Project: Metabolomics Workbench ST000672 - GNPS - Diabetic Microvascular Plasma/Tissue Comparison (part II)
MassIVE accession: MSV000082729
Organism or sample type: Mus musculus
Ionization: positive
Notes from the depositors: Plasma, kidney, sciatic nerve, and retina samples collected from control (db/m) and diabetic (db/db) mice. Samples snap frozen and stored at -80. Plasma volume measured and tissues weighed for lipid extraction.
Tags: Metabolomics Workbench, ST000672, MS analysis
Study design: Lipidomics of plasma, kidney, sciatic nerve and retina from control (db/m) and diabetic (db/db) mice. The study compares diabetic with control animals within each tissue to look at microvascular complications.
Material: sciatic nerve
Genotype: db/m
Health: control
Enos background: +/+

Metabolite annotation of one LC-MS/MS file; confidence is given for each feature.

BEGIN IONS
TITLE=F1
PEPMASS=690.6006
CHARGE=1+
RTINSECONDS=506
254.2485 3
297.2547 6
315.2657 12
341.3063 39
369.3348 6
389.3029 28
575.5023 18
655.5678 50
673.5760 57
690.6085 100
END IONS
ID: Lipid: DG 18:0_22:4 (C43H76O5, [M+NH4]+).
Assigned peaks: 690.6085 C43H80NO5+ precursor; 673.5760 C43H77O5+ (loss of NH3); 655.5678 C43H75O4+ (loss of H2O + NH3); 575.5023 C37H67O4+ (loss of C6H13NO); 369.3348 C23H45O3+; 341.3063 C21H41O3+; 254.2485 C16H32NO+

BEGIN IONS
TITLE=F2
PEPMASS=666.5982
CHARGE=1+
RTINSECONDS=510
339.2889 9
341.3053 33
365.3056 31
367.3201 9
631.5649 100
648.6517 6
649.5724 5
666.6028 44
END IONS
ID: Likely formula C41H76O5 ([M+NH4]+, ion C41H80NO5+). Class: Glycerolipids. (p = 0.99).
Assigned peaks: 666.6028 C41H80NO5+ precursor; 631.5649 C41H75O4+ (loss of H2O + NH3); 367.3201 C23H43O3+; 365.3056 C23H41O3+; 341.3053 C21H41O3+; 339.2889 C21H39O3+

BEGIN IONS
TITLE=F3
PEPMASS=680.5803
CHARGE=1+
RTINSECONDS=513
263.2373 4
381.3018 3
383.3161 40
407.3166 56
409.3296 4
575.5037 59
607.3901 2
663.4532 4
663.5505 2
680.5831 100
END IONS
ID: Likely formula C41H74O6 ([M+NH4]+, ion C41H78NO6+). Class: Glycerolipids. (p = 1.00).
Assigned peaks: 680.5831 C41H78NO6+ precursor; 575.5037 C37H67O4+ (loss of C4H11NO2); 409.3296 C25H45O4+; 407.3166 C25H43O4+; 383.3161 C23H43O4+; 381.3018 C23H41O4+; 263.2373 C18H31O+

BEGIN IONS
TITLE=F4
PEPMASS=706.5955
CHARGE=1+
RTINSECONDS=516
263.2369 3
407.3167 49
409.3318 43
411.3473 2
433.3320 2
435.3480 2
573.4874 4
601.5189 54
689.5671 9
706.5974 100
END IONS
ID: Likely formula C43H76O6 ([M+NH4]+, ion C43H80NO6+). Class: Glycerolipids. (p = 1.00).
Assigned peaks: 706.5974 C43H80NO6+ precursor; 601.5189 C39H69O4+ (loss of C4H11NO2); 573.4874 C37H65O4+ (loss of C6H15NO2); 433.3320 C27H45O4+; 409.3318 C25H45O4+; 407.3167 C25H43O4+; 263.2369 C18H31O+

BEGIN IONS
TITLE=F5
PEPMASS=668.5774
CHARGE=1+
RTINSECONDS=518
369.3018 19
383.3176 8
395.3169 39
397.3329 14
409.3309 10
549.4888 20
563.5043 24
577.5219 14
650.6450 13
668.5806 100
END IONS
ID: Tentative composition C40H78NO6+.
Assigned peaks: 668.5806 C40H78NO6+ precursor; 577.5219 C37H69O4+ (loss of C3H9NO2); 563.5043 C36H67O4+ (loss of C4H11NO2); 549.4888 C35H65O4+ (loss of C5H13NO2); 409.3309 C25H45O4+; 397.3329 C24H45O4+; 395.3169 C24H43O4+; 383.3176 C23H43O4+; 369.3018 C22H41O4+

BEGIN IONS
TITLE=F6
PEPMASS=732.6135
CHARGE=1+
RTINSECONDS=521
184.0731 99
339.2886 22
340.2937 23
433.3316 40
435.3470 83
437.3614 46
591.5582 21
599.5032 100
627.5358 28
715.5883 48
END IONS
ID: Precursor ion composition C45H82NO6+; no structure assigned.
Assigned peaks: 715.5883 C45H79O6+ (loss of NH3); 627.5358 C41H71O4+ (loss of C4H11NO2); 599.5032 C39H67O4+ (loss of C6H15NO2); 437.3614 C27H49O4+; 435.3470 C27H47O4+; 433.3316 C27H45O4+; 339.2886 C21H39O3+; 184.0731 C9H12O4+•

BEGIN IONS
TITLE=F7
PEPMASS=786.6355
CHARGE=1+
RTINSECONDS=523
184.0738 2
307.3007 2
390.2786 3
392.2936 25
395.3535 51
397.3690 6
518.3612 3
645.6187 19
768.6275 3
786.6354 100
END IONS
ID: Likely formula C45H88NO7P ([M+H]+, ion C45H89NO7P+). Class: Glycerophospholipids. (p = 1.00).
Assigned peaks: 786.6354 C45H89NO7P+ precursor; 768.6275 C45H87NO6P+ (loss of H2O); 645.6187 C43H81O3+ (loss of C2H8NO4P); 518.3612 C27H53NO6P+; 397.3690 C25H49O3+; 395.3535 C25H47O3+; 307.3007 C21H39O+; 184.0738 C5H15NO4P+

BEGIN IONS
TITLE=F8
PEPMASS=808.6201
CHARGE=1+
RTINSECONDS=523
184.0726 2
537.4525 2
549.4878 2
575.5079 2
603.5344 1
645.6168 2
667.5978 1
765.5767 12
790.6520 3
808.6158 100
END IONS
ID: Composition C45H88NNaO7P+; not identified further. Class: Glycerophospholipids. This ion alone may not settle the call. (p = 0.97).
Assigned peaks: 808.6158 C45H88NNaO7P+ precursor; 765.5767 C43H83NaO7P+ (loss of C2H5N); 667.5978 C43H80NaO3+ (loss of C2H8NO4P); 575.5079 C37H67O4+

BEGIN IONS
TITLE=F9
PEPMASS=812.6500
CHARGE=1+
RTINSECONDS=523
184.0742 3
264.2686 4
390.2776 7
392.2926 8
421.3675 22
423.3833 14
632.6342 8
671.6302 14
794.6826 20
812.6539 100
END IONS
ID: Composition C47H91NO7P+; not identified further. Class: Glycerophospholipids. (p = 0.93).
Assigned peaks: 812.6539 C47H91NO7P+ precursor; 632.6342 C42H82NO2+ (loss of C5H9O5P); 423.3833 C27H51O3+; 421.3675 C27H49O3+; 392.2926 C20H43NO4P+; 264.2686 C18H34N+; 184.0742 C5H15NO4P+

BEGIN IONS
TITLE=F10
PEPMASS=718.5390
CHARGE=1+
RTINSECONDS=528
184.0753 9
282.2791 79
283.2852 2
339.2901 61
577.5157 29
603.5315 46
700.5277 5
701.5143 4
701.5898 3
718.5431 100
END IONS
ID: Composition C39H77NO8P+; not identified further. Class: Glycerophospholipids. (p = 0.97).
Assigned peaks: 718.5431 C39H77NO8P+ precursor; 701.5143 C39H74O8P+ (loss of NH3); 700.5277 C39H75NO7P+ (loss of H2O); 339.2901 C21H39O3+; 282.2791 C18H36NO+; 184.0753 C12H10NO+

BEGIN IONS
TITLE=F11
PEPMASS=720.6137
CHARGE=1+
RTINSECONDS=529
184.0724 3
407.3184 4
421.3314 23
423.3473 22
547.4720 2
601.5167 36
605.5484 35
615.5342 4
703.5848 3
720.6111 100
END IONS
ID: triacylglycerol; TG 41:3; C44H78O6; [M+NH4]+. Only the total of carbons and double bonds is known.
Assigned peaks: 720.6111 C44H82NO6+ precursor; 703.5848 C44H79O6+ (loss of NH3); 615.5342 C40H71O4+ (loss of C4H11NO2); 605.5484 C39H73O4+ (loss of C5H9NO2); 601.5167 C39H69O4+ (loss of C5H13NO2); 547.4720 C35H63O4+ (loss of C9H19NO2); 423.3473 C26H47O4+; 421.3314 C26H45O4+; 407.3184 C25H43O4+

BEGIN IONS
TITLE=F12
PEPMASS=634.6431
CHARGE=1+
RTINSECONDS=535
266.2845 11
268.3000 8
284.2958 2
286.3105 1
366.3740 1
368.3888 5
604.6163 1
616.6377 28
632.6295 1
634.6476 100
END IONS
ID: Composition C42H84NO2+; not identified further. (p = 1.00).
Assigned peaks: 634.6476 C42H84NO2+ precursor; 616.6377 C42H82NO+ (loss of H2O); 368.3888 C24H50NO+; 286.3105 C18H40NO+; 284.2958 C18H38NO+; 268.3000 C18H38N+; 266.2845 C18H36N+
Ranked candidates for C42H83NO2 [M+H]+: N-[(E,2S,3R)-3-hydroxyoctadec-4-en-2-yl]tetracosanamide, CCCCCCCCCCCCCC=CC(O)C(C)NC(=O)CCCCCCCCCCCCCCCCCCCCCCC (30%); other (70%)

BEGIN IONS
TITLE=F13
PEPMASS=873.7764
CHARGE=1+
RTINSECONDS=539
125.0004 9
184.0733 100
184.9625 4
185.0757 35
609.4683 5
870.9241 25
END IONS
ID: sphingomyelin; SM 46:0;O2; C51H105N2O6P; [M+H]+.
Assigned peaks: 184.0733 C5H15NO4P+; 125.0004 C2H6O4P+

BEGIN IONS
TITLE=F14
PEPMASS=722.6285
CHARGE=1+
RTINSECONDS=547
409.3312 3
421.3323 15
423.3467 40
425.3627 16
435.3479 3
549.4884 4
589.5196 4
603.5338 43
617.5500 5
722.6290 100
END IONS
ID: Lipid: TG 41:2 (C44H80O6, [M+NH4]+). Only the total of carbons and double bonds is known.
Assigned peaks: 722.6290 C44H84NO6+ precursor; 617.5500 C40H73O4+ (loss of C4H11NO2); 603.5338 C39H71O4+ (loss of C5H13NO2); 589.5196 C38H69O4+ (loss of C6H15NO2); 549.4884 C35H65O4+ (loss of C9H19NO2); 435.3479 C27H47O4+; 425.3627 C26H49O4+; 423.3467 C26H47O4+; 421.3323 C26H45O4+; 409.3312 C25H45O4+

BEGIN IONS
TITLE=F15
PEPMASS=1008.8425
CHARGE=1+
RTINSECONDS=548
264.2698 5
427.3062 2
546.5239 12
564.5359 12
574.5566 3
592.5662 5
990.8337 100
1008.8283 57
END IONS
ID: Likely formula C60H113NO10 ([M+H]+, ion C60H114NO10+). Class: Sphingolipids. (p = 0.98).
Assigned peaks: 990.8337 C60H112NO9+ (loss of H2O); 592.5662 C38H74NO3+; 564.5359 C36H70NO3+; 264.2698 C18H34N+
Ranked candidates for C60H113NO10 [M+H]+: CCCCCCC=CCCCCCCCCCC(=O)OC1C(OCC(NC(=O)C(O)CCCCCCCCCCCCCCCC)C(O)C=CCCCCCCCCCCCCC)OC(CO)C(O)C1O (50%); other (50%)

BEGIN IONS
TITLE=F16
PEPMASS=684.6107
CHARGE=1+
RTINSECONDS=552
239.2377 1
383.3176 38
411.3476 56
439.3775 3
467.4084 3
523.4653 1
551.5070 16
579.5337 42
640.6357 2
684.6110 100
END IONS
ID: Composition C41H82NO6+; not identified further. Class: Glycerolipids. (p = 0.99).
Assigned peaks: 684.6110 C41H82NO6+ precursor; 579.5337 C37H71O4+ (loss of C4H11NO2); 467.4084 C29H55O4+; 439.3775 C27H51O4+; 411.3476 C25H47O4+; 383.3176 C23H43O4+

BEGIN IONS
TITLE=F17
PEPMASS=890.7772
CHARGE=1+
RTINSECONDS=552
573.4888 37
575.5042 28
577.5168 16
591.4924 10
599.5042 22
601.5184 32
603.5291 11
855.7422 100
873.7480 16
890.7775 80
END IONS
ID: Likely formula C55H100O7 ([M+NH4]+, ion C55H104NO7+). Class: Glycerolipids. (p = 0.98).
Assigned peaks: 890.7775 C55H104NO7+ precursor; 855.7422 C55H99O6+ (loss of H2O + NH3); 601.5184 C39H69O4+; 577.5168 C37H69O4+; 575.5042 C37H67O4+; 573.4888 C37H65O4+

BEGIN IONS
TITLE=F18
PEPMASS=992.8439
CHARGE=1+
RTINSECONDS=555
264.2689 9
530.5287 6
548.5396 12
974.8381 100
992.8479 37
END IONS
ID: Likely formula C60H113NO9 ([M+H]+, ion C60H114NO9+). Class: Sphingolipids. (p = 0.98).
Assigned peaks: 992.8479 C60H114NO9+ precursor; 974.8381 C60H112NO8+ (loss of H2O); 548.5396 C36H70NO2+; 264.2689 C18H34N+
Ranked candidates for C60H113NO9 [M+H]+: CCCCCCCCC=CCCCCCCCC(=O)OCC1OC(OCC(NC(=O)CCCCCCCCCCCCCCCCC)C(O)C=CCCCCCCCCCCCCC)C(O)C(O)C1O (in silico) (9%); CCCCCCC=CCCCCCCCCCC(=O)OC1C(OCC(NC(=O)CCCCCCCCCCCCCCCCC)C(O)C=CCCCCCCCCCCCCC)OC(CO)C(O)C1O (in silico) (6%); other (85%)

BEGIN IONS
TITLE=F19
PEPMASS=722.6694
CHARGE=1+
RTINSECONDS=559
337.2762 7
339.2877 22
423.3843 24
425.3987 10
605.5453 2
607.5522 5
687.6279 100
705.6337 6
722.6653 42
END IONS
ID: Likely formula C45H84O5 ([M+NH4]+, ion C45H88NO5+). Class: Glycerolipids. (p = 1.00).
Assigned peaks: 722.6653 C45H88NO5+ precursor; 687.6279 C45H83O4+ (loss of H2O + NH3); 425.3987 C27H53O3+; 423.3843 C27H51O3+; 339.2877 C21H39O3+; 337.2762 C21H37O3+

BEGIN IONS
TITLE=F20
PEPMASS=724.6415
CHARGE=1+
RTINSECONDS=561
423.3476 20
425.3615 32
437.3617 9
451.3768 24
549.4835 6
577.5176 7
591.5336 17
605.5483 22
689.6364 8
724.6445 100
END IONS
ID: Composition C44H86NO6+; not identified further. Class: Glycerolipids. (p = 0.97).
Assigned peaks: 724.6445 C44H86NO6+ precursor; 689.6364 C44H83NO4+•; 605.5483 C39H73O4+ (loss of C5H13NO2); 591.5336 C38H71O4+ (loss of C6H15NO2); 577.5176 C37H69O4+ (loss of C7H17NO2); 451.3768 C28H51O4+; 437.3617 C27H49O4+; 425.3615 C26H49O4+; 423.3476 C26H47O4+

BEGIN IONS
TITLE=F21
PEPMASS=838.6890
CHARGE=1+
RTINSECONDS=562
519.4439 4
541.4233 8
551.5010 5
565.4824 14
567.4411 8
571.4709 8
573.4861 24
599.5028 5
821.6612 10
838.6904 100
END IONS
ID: triacylglycerol; TG 50:7; C53H88O6; [M+NH4]+.
Assigned peaks: 838.6904 C53H92NO6+ precursor; 821.6612 C53H89O6+ (loss of NH3); 599.5028 C39H67O4+; 573.4861 C37H65O4+; 571.4709 C37H63O4+; 567.4411 C37H59O4+; 565.4824 C35H65O5+; 551.5010 C35H67O4+; 541.4233 C35H57O4+; 519.4439 C33H59O4+

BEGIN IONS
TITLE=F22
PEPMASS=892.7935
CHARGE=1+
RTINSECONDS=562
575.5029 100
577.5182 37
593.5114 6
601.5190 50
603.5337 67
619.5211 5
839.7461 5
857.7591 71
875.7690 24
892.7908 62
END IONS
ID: [M+NH4]+ of TG 52:2;O, C55H102O7; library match, given at the level the spectrum supports. Class: triacylglycerol.
Assigned peaks: 892.7908 C55H106NO7+ precursor; 603.5337 C39H71O4+; 575.5029 C37H67O4+

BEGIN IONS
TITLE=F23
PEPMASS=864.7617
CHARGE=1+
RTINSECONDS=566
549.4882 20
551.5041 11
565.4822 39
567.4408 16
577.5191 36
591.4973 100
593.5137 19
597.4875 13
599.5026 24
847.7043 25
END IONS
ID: Tentative composition C53H102NO7+.
Assigned peaks: 593.5137 C37H69O5+; 591.4973 C37H67O5+; 577.5191 C37H69O4+; 565.4822 C35H65O5+; 551.5041 C35H67O4+; 549.4882 C35H65O4+

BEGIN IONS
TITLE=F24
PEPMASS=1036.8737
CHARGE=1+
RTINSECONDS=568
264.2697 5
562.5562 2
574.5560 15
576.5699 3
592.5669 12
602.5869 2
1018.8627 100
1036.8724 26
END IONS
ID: Likely formula C62H117NO10 ([M+H]+, ion C62H118NO10+). Class: Sphingolipids. (p = 0.98).
Assigned peaks: 1036.8724 C62H118NO10+ precursor; 1018.8627 C62H116NO9+ (loss of H2O); 592.5669 C38H74NO3+; 574.5560 C38H72NO2+; 264.2697 C18H34N+
Ranked candidates for C62H117NO10 [M+H]+: CCCCCCC=CCCCCCCCCCC(=O)OC1C(OCC(NC(=O)C(O)CCCCCCCCCCCCCCCCCC)C(O)C=CCCCCCCCCCCCCC)OC(CO)C(O)C1O (30%); CCCCCCC=CCCCCCCCCCC(=O)OC1C(OCC(NC(=O)C(O)CCCCCCCCCCCCCCCCCCCC)C(O)C=CCCCCCCCCCCC)OC(CO)C(O)C1O (5%); other (65%)

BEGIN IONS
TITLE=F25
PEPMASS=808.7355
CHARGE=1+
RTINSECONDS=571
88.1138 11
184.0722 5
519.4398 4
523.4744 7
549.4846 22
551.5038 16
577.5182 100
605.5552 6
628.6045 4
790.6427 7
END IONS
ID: Composition C50H98NO6+; not identified further. Class: Glycerolipids. (p = 0.96).
Assigned peaks: 605.5552 C39H73O4+; 577.5182 C37H69O4+; 551.5038 C35H67O4+; 523.4744 C33H63O4+

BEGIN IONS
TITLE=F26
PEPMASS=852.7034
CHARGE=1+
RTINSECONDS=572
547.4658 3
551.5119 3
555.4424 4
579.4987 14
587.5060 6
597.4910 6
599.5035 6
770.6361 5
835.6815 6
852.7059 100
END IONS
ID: Composition C54H94NO6+; not identified further. (p = 0.91).
Assigned peaks: 852.7059 C54H94NO6+ precursor; 835.6815 C54H91O6+ (loss of NH3); 770.6361 C48H84NO6+ (loss of C6H10); 599.5035 C39H67O4+; 597.4910 C39H65O4+; 587.5060 C38H67O4+; 579.4987 C36H67O5+; 555.4424 C36H59O4+

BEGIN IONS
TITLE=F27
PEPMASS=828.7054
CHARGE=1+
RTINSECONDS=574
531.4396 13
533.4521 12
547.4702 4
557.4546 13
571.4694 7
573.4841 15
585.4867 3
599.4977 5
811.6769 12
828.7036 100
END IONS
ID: [M+NH4]+ of TG 49:5, C52H90O6 (rule-based lipid annotation).
Assigned peaks: 828.7036 C52H94NO6+ precursor; 811.6769 C52H91O6+ (loss of NH3); 585.4867 C38H65O4+; 571.4694 C37H63O4+; 557.4546 C36H61O4+; 547.4702 C35H63O4+; 531.4396 C34H59O4+

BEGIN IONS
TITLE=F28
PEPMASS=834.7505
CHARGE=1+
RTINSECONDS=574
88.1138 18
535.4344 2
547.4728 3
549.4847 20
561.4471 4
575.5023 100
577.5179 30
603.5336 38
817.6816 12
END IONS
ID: Composition C52H100NO6+; not identified further. Class: Glycerolipids. (p = 0.92).
Assigned peaks: 603.5336 C39H71O4+; 577.5179 C37H69O4+; 575.5023 C37H67O4+

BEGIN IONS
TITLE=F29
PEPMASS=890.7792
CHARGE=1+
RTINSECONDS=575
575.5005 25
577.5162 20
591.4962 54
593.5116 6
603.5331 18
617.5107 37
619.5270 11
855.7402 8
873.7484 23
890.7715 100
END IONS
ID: Formula only (level 4): ion C55H104NO7+; adduct uncertain.
Assigned peaks: 855.7402 C55H99O6+ (loss of H2O + NH3); 619.5270 C39H71O5+; 603.5331 C39H71O4+; 593.5116 C37H69O5+; 591.4962 C37H67O5+; 577.5162 C37H69O4+; 575.5005 C37H67O4+

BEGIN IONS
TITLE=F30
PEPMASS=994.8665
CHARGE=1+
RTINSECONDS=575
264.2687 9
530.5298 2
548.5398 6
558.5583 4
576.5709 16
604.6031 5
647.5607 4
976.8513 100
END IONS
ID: Likely formula C60H115NO9 ([M+H]+, ion C60H116NO9+). (p = 0.91).
Assigned peaks: 976.8513 C60H114NO8+ (loss of H2O); 604.6031 C40H78NO2+; 576.5709 C38H74NO2+; 558.5583 C38H72NO+; 548.5398 C36H70NO2+; 264.2687 C18H34N+
Ranked candidates for C60H115NO9 [M+H]+: CCCCCCCCCCCCCC=CC(O)C(COC1OC(CO)C(O)C(O)C1OC(=O)CCCCCCCCCCCCCCC)NC(=O)CCCCCCCCCCCCCCCCCCC (in silico) (17%); CCCCCCCCCCCCCC=CC(O)C(COC1OC(COC(=O)CCCCCCCCCCCCCCC)C(O)C(O)C1O)NC(=O)CCCCCCCCCCCCCCCCCCC (in silico) (4%); other (79%)

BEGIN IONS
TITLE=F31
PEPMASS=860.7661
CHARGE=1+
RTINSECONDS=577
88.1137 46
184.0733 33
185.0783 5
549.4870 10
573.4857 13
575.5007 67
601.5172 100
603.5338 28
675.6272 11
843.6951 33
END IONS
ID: Precursor ion composition C54H102NO6+; no structure assigned.
Assigned peaks: 675.6272 C44H83O4+ (loss of C10H19NO2); 603.5338 C39H71O4+; 601.5172 C39H69O4+; 575.5007 C37H67O4+; 573.4857 C37H65O4+; 549.4870 C35H65O4+; 184.0733 C9H12O4+•

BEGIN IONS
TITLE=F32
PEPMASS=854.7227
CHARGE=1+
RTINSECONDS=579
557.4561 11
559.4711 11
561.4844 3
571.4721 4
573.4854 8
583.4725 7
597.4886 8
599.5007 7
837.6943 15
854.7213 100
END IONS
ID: Lipid: TG 51:6 (C54H92O6, [M+NH4]+). Only the total of carbons and double bonds is known.
Assigned peaks: 854.7213 C54H96NO6+ precursor; 837.6943 C54H93O6+ (loss of NH3); 599.5007 C39H67O4+; 597.4886 C39H65O4+; 583.4725 C38H63O4+; 573.4854 C37H65O4+; 571.4721 C37H63O4+; 559.4711 C36H63O4+; 557.4561 C36H61O4+

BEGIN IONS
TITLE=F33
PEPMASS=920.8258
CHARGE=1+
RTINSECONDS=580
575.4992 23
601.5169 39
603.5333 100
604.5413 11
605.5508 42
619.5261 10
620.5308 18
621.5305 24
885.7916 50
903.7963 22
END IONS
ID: Composition C57H110NO7+; not identified further. Class: Glycerolipids. (p = 0.98).
Assigned peaks: 885.7916 C57H105O6+ (loss of H2O + NH3); 621.5305 C38H71NO5+•; 605.5508 C39H73O4+; 604.5413 C39H72O4+•; 603.5333 C39H71O4+

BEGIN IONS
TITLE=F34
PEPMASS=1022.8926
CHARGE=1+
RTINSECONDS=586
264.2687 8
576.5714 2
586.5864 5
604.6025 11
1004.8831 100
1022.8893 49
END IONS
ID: Likely formula C62H119NO9 ([M+H]+, ion C62H120NO9+). Class: Sphingolipids. (p = 0.96).
Assigned peaks: 1022.8893 C62H120NO9+ precursor; 1004.8831 C62H118NO8+ (loss of H2O); 604.6025 C40H78NO2+; 264.2687 C18H34N+
Ranked candidates for C62H119NO9 [M+H]+: CCCCCCCCCCCCCC=CC(O)C(COC1OC(CO)C(O)C(O)C1OC(=O)CCCCCCCCCCCCCCC)NC(=O)CCCCCCCCCCCCCCCCCCCCC (in silico) (20%); CCCCCCCCCCCCCC=CC(O)C(COC1OC(COC(=O)CCCCCCCCCCCCCCC)C(O)C(O)C1O)NC(=O)CCCCCCCCCCCCCCCCCCCCC (in silico) (4%); other (76%)

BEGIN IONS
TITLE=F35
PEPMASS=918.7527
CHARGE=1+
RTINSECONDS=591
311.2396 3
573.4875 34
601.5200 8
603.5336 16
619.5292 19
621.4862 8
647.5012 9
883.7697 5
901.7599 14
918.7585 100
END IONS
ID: Composition C59H100NO6+; not identified further. Class: Glycerolipids. (p = 0.97).
Assigned peaks: 918.7585 C59H100NO6+ precursor; 901.7599 C59H99NO5+•; 647.5012 C43H67O4+; 621.4862 C41H65O4+; 619.5292 C39H71O5+; 603.5336 C39H71O4+; 601.5200 C39H69O4+; 573.4875 C37H65O4+; 311.2396 C22H31O+

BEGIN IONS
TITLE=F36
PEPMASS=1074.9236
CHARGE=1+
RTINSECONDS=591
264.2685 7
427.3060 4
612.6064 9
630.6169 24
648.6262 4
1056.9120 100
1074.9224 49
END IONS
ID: Likely formula C66H123NO9 ([M+H]+, ion C66H124NO9+). Class: Sphingolipids. (p = 0.96).
Assigned peaks: 1074.9224 C66H124NO9+ precursor; 1056.9120 C66H122NO8+ (loss of H2O); 648.6262 C42H82NO3+; 630.6169 C42H80NO2+; 264.2685 C18H34N+
Ranked candidates for C66H123NO9 [M+H]+: CCCCCCC=CCCCCCCCCCC(=O)OC1C(OCC(NC(=O)CCCCCCCCCCCCCC=CCCCCCCCC)C(O)C=CCCCCCCCCCCCCC)OC(CO)C(O)C1O (in silico) (17%); other (83%)

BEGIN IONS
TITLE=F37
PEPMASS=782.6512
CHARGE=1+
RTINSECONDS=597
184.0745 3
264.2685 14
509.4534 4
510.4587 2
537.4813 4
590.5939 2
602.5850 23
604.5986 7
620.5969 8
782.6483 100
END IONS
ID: Lipid: HexCer 18:1;O2/22:1 (C46H87NO8, [M+H]+). Double-bond positions are not determined.
Assigned peaks: 782.6483 C46H88NO8+ precursor; 620.5969 C40H78NO3+ (loss of C6H10O5); 604.5986 C44H76+•; 602.5850 C40H76NO2+ (loss of C6H12O6); 264.2685 C18H34N+

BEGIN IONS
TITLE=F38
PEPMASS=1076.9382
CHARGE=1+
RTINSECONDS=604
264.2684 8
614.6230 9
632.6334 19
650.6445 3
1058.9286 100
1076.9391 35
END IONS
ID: Lipid HexCer 60:3;O3 (C66H125NO9, [M+H]+); chains and positions are not fixed. (p = 0.94).
Assigned peaks: 1076.9391 C66H126NO9+ precursor; 1058.9286 C66H124NO8+ (loss of H2O); 632.6334 C42H82NO2+; 614.6230 C42H80NO+; 264.2684 C18H34N+
